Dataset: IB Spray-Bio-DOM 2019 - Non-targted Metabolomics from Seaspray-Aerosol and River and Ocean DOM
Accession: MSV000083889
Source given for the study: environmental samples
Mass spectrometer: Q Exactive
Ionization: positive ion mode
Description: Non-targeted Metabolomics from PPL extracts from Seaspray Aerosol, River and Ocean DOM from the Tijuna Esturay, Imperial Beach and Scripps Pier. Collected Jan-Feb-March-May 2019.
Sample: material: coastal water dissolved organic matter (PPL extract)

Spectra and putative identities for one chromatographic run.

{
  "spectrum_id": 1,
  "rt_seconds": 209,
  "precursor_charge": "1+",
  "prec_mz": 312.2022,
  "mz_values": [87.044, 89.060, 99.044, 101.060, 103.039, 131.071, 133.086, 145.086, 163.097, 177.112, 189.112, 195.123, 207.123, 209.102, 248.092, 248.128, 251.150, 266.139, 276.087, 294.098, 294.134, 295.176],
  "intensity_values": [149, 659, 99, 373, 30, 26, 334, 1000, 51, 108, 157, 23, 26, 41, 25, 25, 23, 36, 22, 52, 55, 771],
  "assignment": ["C4H7O2+", "C4H9O2+", "C5H7O2+", "C5H9O2+", "", "", "", "C7H13O3+ (C6H17NO4 lost)", "C7H15O4+ (C6H15NO3 lost)", "C8H17O4+ (C5H13NO3 lost)", "", "", "", "C8H17O6+ (C5H13NO lost)", "", "", "", "", "", "", "", "C13H27O7+ (NH3 lost)"]
}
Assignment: Likely formula C13H26O7 ([M+NH4]+, ion C13H30NO7+).
Possible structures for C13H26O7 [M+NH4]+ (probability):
- CCOC(=O)CCOCCOCCOCCOCCO: 0.41
- 1,4,7,10,13,16-hexaoxacyclooctadec-2-ylmethanol, OCC1COCCOCCOCCOCCOCCO1: 0.05
- O=CCCOCCOCCOCCOCCOCCO (in silico): 0.03
- none of these: 0.51

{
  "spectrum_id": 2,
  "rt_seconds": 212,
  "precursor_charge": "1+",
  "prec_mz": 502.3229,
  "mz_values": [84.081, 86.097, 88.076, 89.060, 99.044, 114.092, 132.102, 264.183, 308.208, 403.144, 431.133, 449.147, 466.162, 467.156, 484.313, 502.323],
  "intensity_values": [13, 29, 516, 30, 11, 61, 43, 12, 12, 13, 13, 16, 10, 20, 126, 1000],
  "assignment": ["", "C5H12N+", "C4H10NO+", "C4H9O2+", "", "C6H12NO+", "C6H14NO2+", "", "", "", "", "", "", "", "C22H46NO10+ (H2O lost)", "C22H48NO11+ (precursor)"]
}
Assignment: Likely formula C22H47NO11 ([M+H]+, ion C22H48NO11+).
Possible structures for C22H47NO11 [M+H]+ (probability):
- NCCOCCOCCOCCOCCOCCOCCOCCOCCOCCOCCO: 0.10
- none of these: 0.90

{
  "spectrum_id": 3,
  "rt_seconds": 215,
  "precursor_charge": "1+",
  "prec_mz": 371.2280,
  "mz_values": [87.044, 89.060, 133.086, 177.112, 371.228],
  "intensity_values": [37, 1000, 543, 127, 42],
  "assignment": ["", "C4H9O2+", "", "C8H17O4+ (C8H18O5 lost)", "C16H35O9+ (precursor)"]
}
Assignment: Ion formula C16H35O9+; adduct and structure open. Class: Organooxygen compounds.

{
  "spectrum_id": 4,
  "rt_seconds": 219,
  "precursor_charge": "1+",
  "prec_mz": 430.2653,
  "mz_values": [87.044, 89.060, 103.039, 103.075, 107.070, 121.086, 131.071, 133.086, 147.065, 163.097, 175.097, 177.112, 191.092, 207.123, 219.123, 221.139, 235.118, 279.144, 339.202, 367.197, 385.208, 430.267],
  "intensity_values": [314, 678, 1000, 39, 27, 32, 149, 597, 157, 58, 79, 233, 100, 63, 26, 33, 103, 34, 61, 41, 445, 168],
  "assignment": ["C4H7O2+", "C4H9O2+", "C4H7O3+", "", "", "", "C6H11O3+", "", "C6H11O4+", "C7H15O4+", "C8H15O4+", "C8H17O4+", "C8H15O5+", "C9H19O5+", "", "", "C10H19O6+ (C8H21NO4 lost)", "", "C15H31O8+ (C3H9NO2 lost)", "C16H31O9+ (C2H9NO lost)", "C16H33O10+ (C2H7N lost)", "C18H40NO10+ (precursor)"]
}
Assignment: Likely formula C18H36O10 ([M+NH4]+, ion C18H40NO10+).
Possible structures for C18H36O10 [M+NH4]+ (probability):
- CCOC(=O)COCCOCCOCCOCCOCCOCCOCCO: 0.35
- COC(=O)CCOCCOCCOCCOCCOCCOCCOCCO: 0.13
- none of these: 0.52

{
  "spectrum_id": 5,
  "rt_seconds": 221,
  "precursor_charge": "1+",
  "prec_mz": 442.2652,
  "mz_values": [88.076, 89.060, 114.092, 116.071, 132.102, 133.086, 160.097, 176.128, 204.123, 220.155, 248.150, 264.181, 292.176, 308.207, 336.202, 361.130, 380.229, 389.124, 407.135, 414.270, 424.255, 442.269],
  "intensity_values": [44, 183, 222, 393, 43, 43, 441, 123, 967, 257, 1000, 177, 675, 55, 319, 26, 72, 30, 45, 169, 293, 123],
  "assignment": ["C4H10NO+", "C4H9O2+", "C6H12NO+", "C5H10NO2+", "C6H14NO2+", "", "C7H14NO3+", "C8H18NO3+", "C9H18NO4+", "C10H22NO4+", "C11H22NO5+ (C8H18O5 lost)", "C12H26NO5+ (C7H14O5 lost)", "C13H26NO6+ (C6H14O4 lost)", "C14H30NO6+ (C5H10O4 lost)", "C15H30NO7+ (C4H10O3 lost)", "", "C17H34NO8+ (C2H6O2 lost)", "", "", "C18H40NO9+ (CO lost)", "C19H38NO9+ (H2O lost)", "C19H40NO10+ (precursor)"]
}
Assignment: Tentative composition C19H40NO10+.

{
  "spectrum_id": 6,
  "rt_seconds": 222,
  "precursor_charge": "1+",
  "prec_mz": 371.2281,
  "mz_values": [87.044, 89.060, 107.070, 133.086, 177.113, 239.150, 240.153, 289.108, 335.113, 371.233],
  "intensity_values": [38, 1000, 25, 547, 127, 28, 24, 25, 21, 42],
  "assignment": ["", "C4H9O2+", "", "", "C8H17O4+ (C8H18O5 lost)", "", "", "", "", ""]
}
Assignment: Ion formula C16H35O9+; adduct and structure open. Class: Organooxygen compounds. Possibly formed in the source.

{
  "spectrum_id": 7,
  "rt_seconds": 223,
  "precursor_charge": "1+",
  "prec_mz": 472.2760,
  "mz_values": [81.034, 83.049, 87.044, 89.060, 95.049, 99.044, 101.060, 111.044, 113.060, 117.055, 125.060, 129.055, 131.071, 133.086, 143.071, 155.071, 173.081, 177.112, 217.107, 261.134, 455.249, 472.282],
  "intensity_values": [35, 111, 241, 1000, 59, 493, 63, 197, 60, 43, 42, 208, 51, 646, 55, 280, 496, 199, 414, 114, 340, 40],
  "assignment": ["", "C5H7O+", "C4H7O2+", "C4H9O2+", "C6H7O+", "C5H7O2+", "C5H9O2+", "C6H7O2+", "C6H9O2+", "C5H9O3+", "C7H9O2+", "C6H9O3+", "C6H11O3+", "", "C7H11O3+", "C8H11O3+", "C8H13O4+", "C8H17O4+", "C10H17O5+", "", "C20H39O11+ (NH3 lost)", ""]
}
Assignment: Likely formula C20H38O11 ([M+NH4]+, ion C20H42NO11+).
Possible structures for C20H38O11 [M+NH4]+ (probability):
- OCCOCCOCCOCCOC1COC2C(OCCOCCOCCO)COC12 (in silico): 0.12
- OCCOCCOCCOCCOC=COC=COCCOCCOCCOCCO (in silico): 0.03
- none of these: 0.85

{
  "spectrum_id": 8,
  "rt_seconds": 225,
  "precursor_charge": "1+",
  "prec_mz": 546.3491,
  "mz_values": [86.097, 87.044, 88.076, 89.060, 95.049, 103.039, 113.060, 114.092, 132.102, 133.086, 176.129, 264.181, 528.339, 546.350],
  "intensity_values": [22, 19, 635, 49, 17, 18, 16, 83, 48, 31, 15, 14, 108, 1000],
  "assignment": ["", "", "C4H10NO+", "C4H9O2+", "", "", "", "C6H12NO+", "C6H14NO2+", "", "", "", "C24H50NO11+ (H2O lost)", "C24H52NO12+ (precursor)"]
}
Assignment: Likely formula C24H51NO12 ([M+H]+, ion C24H52NO12+).
Possible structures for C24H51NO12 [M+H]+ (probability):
- NCCOCCOCCOCCOCCOCCOCCOCCOCCOCCOCCOCCO: 0.17
- OCCNCCOCCOCCOCCOCCOCCOCCOCCOCCOCCOCCO (in silico): 0.04
- none of these: 0.79

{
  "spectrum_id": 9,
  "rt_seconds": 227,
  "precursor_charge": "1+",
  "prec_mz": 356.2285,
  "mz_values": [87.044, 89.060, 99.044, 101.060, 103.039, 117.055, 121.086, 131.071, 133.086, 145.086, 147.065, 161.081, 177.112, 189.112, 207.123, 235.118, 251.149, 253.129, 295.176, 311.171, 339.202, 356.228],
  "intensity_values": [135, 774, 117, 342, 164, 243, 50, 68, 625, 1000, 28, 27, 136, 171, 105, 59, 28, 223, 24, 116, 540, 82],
  "assignment": ["C4H7O2+", "C4H9O2+", "C5H7O2+", "C5H9O2+", "C4H7O3+", "C5H9O3+", "C5H13O3+", "C6H11O3+", "", "C7H13O3+", "", "", "C8H17O4+ (C7H17NO4 lost)", "C9H17O4+ (C6H17NO4 lost)", "C9H19O5+ (C6H15NO3 lost)", "", "", "C10H21O7+ (C5H13NO lost)", "", "C13H27O8+ (C2H7N lost)", "C15H31O8+ (NH3 lost)", "C15H34NO8+ (precursor)"]
}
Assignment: Likely formula C15H30O8 ([M+NH4]+, ion C15H34NO8+).
Possible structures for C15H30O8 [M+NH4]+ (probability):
- OCCOCCOCCOCCOCCOCCOCC1CO1: 0.12
- O=CCCOCCOCCOCCOCCOCCOCCO (in silico): 0.06
- CC(=O)COCCOCCOCCOCCOCCOCCO (in silico): 0.04
- none of these: 0.78

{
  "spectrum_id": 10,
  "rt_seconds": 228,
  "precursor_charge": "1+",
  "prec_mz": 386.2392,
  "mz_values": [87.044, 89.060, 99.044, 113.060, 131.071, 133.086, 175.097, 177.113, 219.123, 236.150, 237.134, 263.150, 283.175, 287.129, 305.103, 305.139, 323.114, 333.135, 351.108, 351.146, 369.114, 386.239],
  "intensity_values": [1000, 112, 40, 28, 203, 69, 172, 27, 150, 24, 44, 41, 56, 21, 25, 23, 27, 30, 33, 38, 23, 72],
  "assignment": ["C4H7O2+", "C4H9O2+", "C5H7O2+", "", "C6H11O3+", "", "C8H15O4+", "", "", "", "C10H21O6+ (C6H15NO3 lost)", "", "C12H27O7+ (C4H9NO2 lost)", "", "", "", "", "", "", "", "", "C16H36NO9+ (precursor)"]
}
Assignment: Likely formula C16H32O9 ([M+NH4]+, ion C16H36NO9+).

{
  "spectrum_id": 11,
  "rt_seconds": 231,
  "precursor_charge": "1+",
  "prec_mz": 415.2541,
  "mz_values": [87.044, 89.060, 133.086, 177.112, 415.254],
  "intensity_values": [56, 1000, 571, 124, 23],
  "assignment": ["C4H7O2+", "C4H9O2+", "", "C8H17O4+", "C18H39O10+ (precursor)"]
}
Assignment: Tentative: Nonaethylene glycol (C18H38O10, [M+H]+), OCCOCCOCCOCCOCCOCCOCCOCCOCCO, or a close isomer. Compound class: Organic oxygen compounds > Organooxygen compounds.

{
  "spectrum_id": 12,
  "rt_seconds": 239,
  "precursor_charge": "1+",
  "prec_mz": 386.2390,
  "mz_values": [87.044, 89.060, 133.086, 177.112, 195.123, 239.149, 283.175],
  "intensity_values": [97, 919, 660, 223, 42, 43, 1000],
  "assignment": ["C4H7O2+", "C4H9O2+", "", "C8H17O4+", "C8H19O5+ (C8H17NO4 lost)", "C10H23O6+ (C6H13NO3 lost)", "C12H27O7+ (C4H9NO2 lost)"]
}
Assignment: Likely formula C16H32O9 ([M+NH4]+, ion C16H36NO9+).
Possible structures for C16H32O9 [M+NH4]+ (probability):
- COC(=O)CCOCCOCCOCCOCCOCCOCCO: 0.13
- none of these: 0.87

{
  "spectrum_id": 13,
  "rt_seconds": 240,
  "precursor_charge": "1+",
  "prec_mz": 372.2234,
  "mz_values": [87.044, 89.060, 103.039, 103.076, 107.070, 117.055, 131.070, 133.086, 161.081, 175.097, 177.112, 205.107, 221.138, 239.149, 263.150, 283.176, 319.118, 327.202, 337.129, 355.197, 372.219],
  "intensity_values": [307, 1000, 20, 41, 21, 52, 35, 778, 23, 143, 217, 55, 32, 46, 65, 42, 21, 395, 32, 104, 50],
  "assignment": ["C4H7O2+", "C4H9O2+", "", "C5H11O2+", "", "C5H9O3+", "", "", "", "C8H15O4+ (C7H19NO5 lost)", "C8H17O4+ (C7H17NO5 lost)", "", "", "C10H23O6+ (C5H11NO3 lost)", "C12H23O6+ (C3H11NO3 lost)", "C12H27O7+ (C3H7NO2 lost)", "", "C14H31O8+ (CH3NO lost)", "", "C15H31O9+ (NH3 lost)", ""]
}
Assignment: Likely formula C15H30O9 ([M+NH4]+, ion C15H34NO9+). Class: Carboxylic acids and derivatives.
Possible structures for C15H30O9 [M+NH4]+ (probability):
- O=C(O)CCOCCOCCOCCOCCOCCOCCO: 0.43
- COC(=O)COCCOCCOCCOCCOCCOCCO: 0.09
- none of these: 0.48

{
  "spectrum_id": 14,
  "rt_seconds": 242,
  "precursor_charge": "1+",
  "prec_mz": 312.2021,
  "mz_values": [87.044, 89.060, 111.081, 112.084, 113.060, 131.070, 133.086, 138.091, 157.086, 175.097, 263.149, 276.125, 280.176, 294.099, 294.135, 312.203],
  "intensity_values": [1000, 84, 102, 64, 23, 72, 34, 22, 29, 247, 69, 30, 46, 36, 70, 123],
  "assignment": ["C4H7O2+", "C4H9O2+", "C7H11O+", "", "", "C6H11O3+ (C7H19NO4 lost)", "", "", "", "", "C12H23O6+ (CH7NO lost)", "", "C12H26NO6+ (CH4O lost)", "", "", "C13H30NO7+ (precursor)"]
}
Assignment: Likely formula C13H26O7 ([M+NH4]+, ion C13H30NO7+). Class: Organooxygen compounds.
Possible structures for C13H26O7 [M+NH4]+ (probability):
- COCCOCCOCCOCCOCCOC(C)=O: 0.18
- 2-methoxy-1,4,7,10,13,16-hexaoxacyclooctadecane, COC1COCCOCCOCCOCCOCCO1: 0.07
- COCCOCCOCCOCCOCCOCC=O: 0.03
- none of these: 0.72

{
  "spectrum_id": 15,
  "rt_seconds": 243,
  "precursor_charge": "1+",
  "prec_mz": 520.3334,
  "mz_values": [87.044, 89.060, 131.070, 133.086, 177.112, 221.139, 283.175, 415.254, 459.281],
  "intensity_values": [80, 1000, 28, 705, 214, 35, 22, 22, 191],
  "assignment": ["C4H7O2+", "C4H9O2+ (*CCOCCO)", "C6H11O3+", "", "C8H17O4+ (*CCOCCOCCOCCO)", "C10H21O5+ (*CCOCCOCCOCCOCCO)", "", "", ""]
}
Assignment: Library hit: undecaethylene glycol; C22H46O12; [M+NH4]+; C(COCCOCCOCCO)OCCOCCOCCOCCOCCOCCOCCO. Regioisomers cannot be ruled out by MS2. Class: Organic oxygen compounds / Organooxygen compounds.

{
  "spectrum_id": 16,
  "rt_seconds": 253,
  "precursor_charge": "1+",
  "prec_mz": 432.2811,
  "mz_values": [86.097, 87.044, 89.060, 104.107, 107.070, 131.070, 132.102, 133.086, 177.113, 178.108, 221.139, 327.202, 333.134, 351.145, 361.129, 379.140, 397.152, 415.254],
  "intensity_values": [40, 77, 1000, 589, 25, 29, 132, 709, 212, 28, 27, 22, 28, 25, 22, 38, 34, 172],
  "assignment": ["", "C4H7O2+", "C4H9O2+", "", "", "", "", "", "C8H17O4+", "", "", "", "", "", "", "", "", "C18H39O10+ (NH3 lost)"]
}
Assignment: Ion formula C18H42NO10+; adduct and structure open. Class: Organooxygen compounds.

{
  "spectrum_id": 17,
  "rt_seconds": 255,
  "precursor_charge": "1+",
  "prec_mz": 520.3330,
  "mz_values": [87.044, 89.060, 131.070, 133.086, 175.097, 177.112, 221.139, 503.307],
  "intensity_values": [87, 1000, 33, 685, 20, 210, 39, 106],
  "assignment": ["C4H7O2+", "C4H9O2+ (*CCOCCO)", "C6H11O3+", "", "C8H15O4+", "C8H17O4+ (*CCOCCOCCOCCO)", "C10H21O5+ (*CCOCCOCCOCCOCCO)", "C22H47O12+ (NH3 lost)"]
}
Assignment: undecaethylene glycol, C22H46O12, [M+NH4]+, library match (level 2). SMILES C(COCCOCCO)OCCOCCOCCOCCOCCOCCOCCOCCO Stereochemistry is not determined. (Organic oxygen compounds > Organooxygen compounds)

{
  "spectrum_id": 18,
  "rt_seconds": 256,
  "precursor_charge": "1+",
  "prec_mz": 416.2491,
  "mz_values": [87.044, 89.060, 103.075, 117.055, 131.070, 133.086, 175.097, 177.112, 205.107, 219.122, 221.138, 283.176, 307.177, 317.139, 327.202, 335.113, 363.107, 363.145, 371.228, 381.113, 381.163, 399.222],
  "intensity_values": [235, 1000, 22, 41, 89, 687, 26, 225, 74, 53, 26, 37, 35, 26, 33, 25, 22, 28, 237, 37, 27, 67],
  "assignment": ["C4H7O2+", "C4H9O2+", "", "C5H9O3+", "C6H11O3+", "", "", "C8H17O4+", "C9H17O5+", "C10H19O5+ (C7H19NO5 lost)", "", "", "", "", "", "", "", "", "C16H35O9+ (CH3NO lost)", "", "", "C17H35O10+ (NH3 lost)"]
}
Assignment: Likely formula C17H34O10 ([M+NH4]+, ion C17H38NO10+).
Possible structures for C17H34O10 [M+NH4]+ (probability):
- O=COCCOCCOCCOCCOCCOCCOCCOCCO (in silico): 0.20
- none of these: 0.80

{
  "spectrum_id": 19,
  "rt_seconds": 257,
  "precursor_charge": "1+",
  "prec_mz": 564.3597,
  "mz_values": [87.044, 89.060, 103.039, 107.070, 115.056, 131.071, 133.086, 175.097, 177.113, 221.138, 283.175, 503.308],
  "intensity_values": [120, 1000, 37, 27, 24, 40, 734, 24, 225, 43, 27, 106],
  "assignment": ["C4H7O2+", "C4H9O2+", "", "", "", "C6H11O3+", "", "C8H15O4+", "C8H17O4+", "C10H21O5+", "", ""]
}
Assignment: C24H50O13, [M+NH4]+: dodecaethylene glycol or an isomer (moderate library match). OCCOCCOCCOCCOCCOCCOCCOCCOCCOCCOCCOCCO. (Organic oxygen compounds / Organooxygen compounds)

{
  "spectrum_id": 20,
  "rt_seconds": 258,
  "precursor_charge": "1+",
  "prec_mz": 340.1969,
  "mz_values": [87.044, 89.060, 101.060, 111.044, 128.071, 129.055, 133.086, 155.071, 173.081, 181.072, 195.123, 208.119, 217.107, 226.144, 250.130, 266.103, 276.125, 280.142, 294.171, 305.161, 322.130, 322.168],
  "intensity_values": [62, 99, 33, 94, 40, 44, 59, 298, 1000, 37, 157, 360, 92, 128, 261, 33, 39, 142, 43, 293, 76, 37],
  "assignment": ["C4H7O2+", "C4H9O2+", "", "C6H7O2+", "", "C6H9O3+", "", "C8H11O3+ (C6H19NO5 lost)", "C8H13O4+ (C6H17NO4 lost)", "", "C8H19O5+ (C6H11NO3 lost)", "C8H18NO5+ (C6H12O3 lost)", "", "C12H20NO3+ (C2H10O5 lost)", "", "", "", "", "", "C14H25O7+ (H2O + NH3 lost)", "", ""]
}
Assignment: Ion formula C14H30NO8+; adduct and structure open.

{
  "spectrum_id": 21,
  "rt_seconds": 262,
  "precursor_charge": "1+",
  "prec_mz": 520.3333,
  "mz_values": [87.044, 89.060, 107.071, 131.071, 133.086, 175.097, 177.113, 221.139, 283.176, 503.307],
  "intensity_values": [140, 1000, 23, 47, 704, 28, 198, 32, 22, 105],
  "assignment": ["C4H7O2+", "C4H9O2+ (*CCOCCO)", "", "C6H11O3+", "", "C8H15O4+", "C8H17O4+ (*CCOCCOCCOCCO)", "C10H21O5+ (*CCOCCOCCOCCOCCO)", "", "C22H47O12+ (NH3 lost)"]
}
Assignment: [M+NH4]+, C22H46O12, OCCOCCOCCOCCOCCOCCOCCOCCOCCOCCOCCO, undecaethylene glycol [level 2]. Class: Organic oxygen compounds / Organooxygen compounds.

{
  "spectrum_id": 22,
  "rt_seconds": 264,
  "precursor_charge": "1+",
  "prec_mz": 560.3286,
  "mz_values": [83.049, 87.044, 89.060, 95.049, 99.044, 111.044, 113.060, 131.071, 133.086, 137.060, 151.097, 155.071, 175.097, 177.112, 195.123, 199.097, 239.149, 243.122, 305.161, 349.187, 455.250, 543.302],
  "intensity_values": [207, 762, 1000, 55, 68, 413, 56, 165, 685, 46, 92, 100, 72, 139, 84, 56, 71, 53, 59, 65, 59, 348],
  "assignment": ["C5H7O+", "C4H7O2+", "C4H9O2+", "C6H7O+", "C5H7O2+", "C6H7O2+", "C6H9O2+", "C6H11O3+", "", "C8H9O2+", "C6H15O4+", "C8H11O3+", "C8H15O4+", "C8H17O4+", "C8H19O5+", "C10H15O4+", "C10H23O6+", "C12H19O5+", "C14H25O7+", "", "C20H39O11+ (C4H11NO2 lost)", "C24H47O13+ (NH3 lost)"]
}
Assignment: Likely formula C24H46O13 ([M+NH4]+, ion C24H50NO13+).

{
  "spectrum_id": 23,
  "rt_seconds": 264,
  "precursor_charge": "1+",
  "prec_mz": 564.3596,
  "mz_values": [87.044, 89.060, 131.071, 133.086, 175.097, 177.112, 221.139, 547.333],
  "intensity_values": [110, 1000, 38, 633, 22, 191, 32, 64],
  "assignment": ["C4H7O2+", "C4H9O2+ (*CCOCCO)", "C6H11O3+", "", "C8H15O4+", "C8H17O4+ (*CCOCCOCCOCCO)", "C10H21O5+ (*CCOCCOCCOCCOCCO)", "C24H51O13+ (NH3 lost)"]
}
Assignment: Level 2: dodecaethylene glycol | C24H50O13 | [M+NH4]+ | OCCOCCOCCOCCOCCOCCOCCOCCOCCOCCOCCOCCO Isomers are not excluded. Class: Organic oxygen compounds / Organooxygen compounds.

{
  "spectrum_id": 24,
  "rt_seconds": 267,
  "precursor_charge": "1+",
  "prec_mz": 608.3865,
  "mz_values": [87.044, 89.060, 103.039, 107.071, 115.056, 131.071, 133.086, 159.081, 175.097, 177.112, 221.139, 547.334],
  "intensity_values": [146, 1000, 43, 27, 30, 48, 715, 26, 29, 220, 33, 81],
  "assignment": ["C4H7O2+", "C4H9O2+", "", "", "", "", "", "", "", "C8H17O4+", "C10H21O5+", ""]
}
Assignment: Tentative: HO-PEG13-OH (C26H54O14, [M+NH4]+), C(COCCO)OCCOCCOCCOCCOCCOCCOCCOCCOCCOCCOCCO, or a close isomer.

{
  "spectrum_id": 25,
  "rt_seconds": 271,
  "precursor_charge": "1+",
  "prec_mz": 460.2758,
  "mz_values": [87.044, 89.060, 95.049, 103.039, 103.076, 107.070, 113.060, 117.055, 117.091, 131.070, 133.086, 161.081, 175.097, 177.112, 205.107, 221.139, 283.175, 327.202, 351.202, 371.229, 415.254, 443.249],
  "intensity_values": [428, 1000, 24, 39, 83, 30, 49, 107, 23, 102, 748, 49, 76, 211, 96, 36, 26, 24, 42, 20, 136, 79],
  "assignment": ["C4H7O2+", "C4H9O2+", "", "", "C5H11O2+", "", "C6H9O2+", "C5H9O3+", "", "C6H11O3+", "", "C7H13O4+", "C8H15O4+", "C8H17O4+", "C9H17O5+", "", "", "", "C16H31O8+ (C3H11NO3 lost)", "", "C18H39O10+ (CH3NO lost)", "C19H39O11+ (NH3 lost)"]
}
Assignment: Likely formula C19H38O11 ([M+NH4]+, ion C19H42NO11+). Class: Carboxylic acids and derivatives.
Possible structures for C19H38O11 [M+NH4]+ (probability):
- O=COCCOCCOCCOCCOCCOCCOCCOCCOCCO (in silico): 0.18
- O=C(O)CCOCCOCCOCCOCCOCCOCCOCCOCCO: 0.12
- none of these: 0.70
